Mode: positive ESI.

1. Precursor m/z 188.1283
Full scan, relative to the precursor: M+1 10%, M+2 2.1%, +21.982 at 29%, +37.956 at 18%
strong (>30%): 170.118 [C9H16NO2+ (loss of H2O)]
medium (5-30%): 125.096 [C8H13O+ (loss of CH5NO2)] 107.086 [C8H11+ (loss of CH7NO3)] 142.123 [C8H16NO+ (loss of CH2O2)] 97.101 [C7H13+ (loss of C2H5NO3)] 153.091 [C9H13O2+ (loss of H2O + NH3)] 124.112 [C8H14N+ (loss of CH2O2 + H2O)] 135.081 [C9H11O+ (loss of 2 H2O + NH3)] 83.085 [C6H11+] 79.054 [C6H7+]
Assignment: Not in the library, but it fragments like Azelaic acid (O=C(O)CCCCCCCC(=O)O) offset by -0.9840 = +HN -O. Formula C9H17NO3, [M+H]+. The scaffold is a hypothesis. Retention 14.7 min. Energy setting: 30.

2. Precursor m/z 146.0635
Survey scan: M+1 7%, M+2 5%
strong (>30%): 146.063 [C6H12NOS+ precursor] 55.055 [C4H7+ (loss of C2H5NOS)] 61.011 [C2H5S+ (loss of C4H7NO)] 82.065 [C5H8N+ (loss of CH4OS)] 87.026 [C4H7S+ (loss of C2H5NO)] 101.042 [C5H9S+ (loss of CH3NO)] 98.060 [C5H8NO+ (loss of CH4S)]
medium (5-30%): 65.006 [CH5OS+ (loss of C5H7N)] 75.026 [C3H7S+ (loss of C3H5NO)] 129.037 [C6H9OS+ (loss of NH3)]
Assignment: Ion formula C6H12NOS+; adduct and structure open. Class: Sulfoxides. Retention 14.7 min. Energy setting: 30.

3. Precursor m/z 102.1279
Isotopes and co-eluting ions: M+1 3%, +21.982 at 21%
strong (>30%): 102.128 [C6H16N+ precursor]
medium (5-30%): 74.097 [C4H12N+ (loss of C2H4)] 56.050 58.066 [C3H8N+ (loss of C3H8)] 72.081 [C4H10N+ (loss of C2H6)]
weak (<5%): 85.028 74.060
Assignment: Likely formula C6H15N ([M+H]+, ion C6H16N+). Class: Organonitrogen compounds. Retention 14.7 min. Energy setting: 30.
Possible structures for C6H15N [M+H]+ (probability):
- Triethylamine, CCN(CC)CC, p=44%
- none of these, p=56%

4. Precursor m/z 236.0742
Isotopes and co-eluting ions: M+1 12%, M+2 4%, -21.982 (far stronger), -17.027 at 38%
strong (>30%): 219.048 [C12H11O2S+ (loss of NH3)]
medium (5-30%): 217.269 141.000 [C6H5O2S+ from *S(=O)(=O)c1ccccc1] 53.039 [C4H5+] 99.139 207.777
Assignment: Diphenylsulfone, O=S(=O)(c1ccccc1)c1ccccc1; C12H10O2S, [M+NH4]+. No standard was run. Class: Benzene and substituted derivatives. Retention 14.7 min. Energy setting: 30.
Possible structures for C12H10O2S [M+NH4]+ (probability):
- Diphenylsulfone, O=S(=O)(c1ccccc1)c1ccccc1, p=92%
- none of these, p=8%

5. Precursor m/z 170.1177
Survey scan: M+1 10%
strong (>30%): 125.096 [C8H13O+ (loss of CH3NO)] 97.101 [C7H13+ (loss of C2H3NO2)] 170.118 [C9H16NO2+ precursor] 107.086 [C8H11+ (loss of CH5NO2)] 83.086 [C6H11+ (loss of C3H5NO2)] 142.123 [C8H16NO+ (loss of CO)] 135.081 [C9H11O+ (loss of H2O + NH3)] 124.112 [C8H14N+ (loss of CH2O2)] 55.055 [C4H7+]
medium (5-30%): 79.054 [C6H7+ (loss of C3H9NO2)]
Assignment: Ion formula C9H16NO2+; adduct and structure open. Retention 14.7 min. Energy setting: 30.

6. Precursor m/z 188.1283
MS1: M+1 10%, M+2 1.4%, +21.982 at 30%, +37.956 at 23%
strong (>30%): 170.118 [C9H16NO2+ (loss of H2O)]
medium (5-30%): 125.096 [C8H13O+ (loss of CH5NO2)] 107.086 [C8H11+ (loss of CH7NO3)] 135.081 [C9H11O+ (loss of 2 H2O + NH3)] 142.123 [C8H16NO+ (loss of CH2O2)] 97.101 [C7H13+ (loss of C2H5NO3)] 124.112 [C8H14N+ (loss of CH2O2 + H2O)] 153.091 [C9H13O2+ (loss of H2O + NH3)] 83.085 [C6H11+] 79.054 [C6H7+]
Assignment: Likely formula C9H17NO3 ([M+H]+, ion C9H18NO3+). Class: Fatty Acyls. Retention 14.7 min. Energy setting: 30.
Possible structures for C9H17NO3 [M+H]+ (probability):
- 9-amino-9-oxononanoic acid, NC(=O)CCCCCCCC(=O)O, p=33%
- 8-amino-7-oxononanoic acid, CC(N)C(=O)CCCCCC(=O)O, p=7%
- 8-amino-2-methyl-8-oxooctanoic acid, CC(CCCCCC(N)=O)C(=O)O, p=5%
- none of these, p=55%

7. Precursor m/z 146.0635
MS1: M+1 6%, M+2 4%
strong (>30%): 61.011 [C2H5S+ (loss of C4H7NO)] 146.064 [C6H12NOS+ precursor] 55.055 [C4H7+ (loss of C2H5NOS)] 82.065 [C5H8N+ (loss of CH4OS)] 98.060 [C5H8NO+ (loss of CH4S)] 87.026 [C4H7S+ (loss of C2H5NO)] 101.042 [C5H9S+ (loss of CH3NO)] 65.006 [CH5OS+ (loss of C5H7N)]
medium (5-30%): 81.033 [C5H5O+ (loss of CH7NS)] 75.026 [C3H7S+ (loss of C3H5NO)]
Assignment: Ion formula C6H12NOS+; adduct and structure open. Class: Sulfoxides. Retention 14.7 min. Energy setting: 30.

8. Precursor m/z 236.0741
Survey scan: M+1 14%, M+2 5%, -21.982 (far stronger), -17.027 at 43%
strong (>30%): 219.047 [C12H11O2S+ (loss of NH3)]
medium (5-30%): 141.000 [C6H5O2S+ (loss of C6H9N)] 130.968 103.972
Assignment: Ion formula C12H14NO2S+; adduct and structure open. Retention 14.8 min. Energy setting: 30.

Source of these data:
Sample origin: Arabidopsis thaliana
Instrument: Thermo Q Exactive HF hybrid Orbitrap
Method: HILIC amide, positive mode
Material: plant tissue
Dataset: Arabidopsis Nit1 knockout metabolomics
Repository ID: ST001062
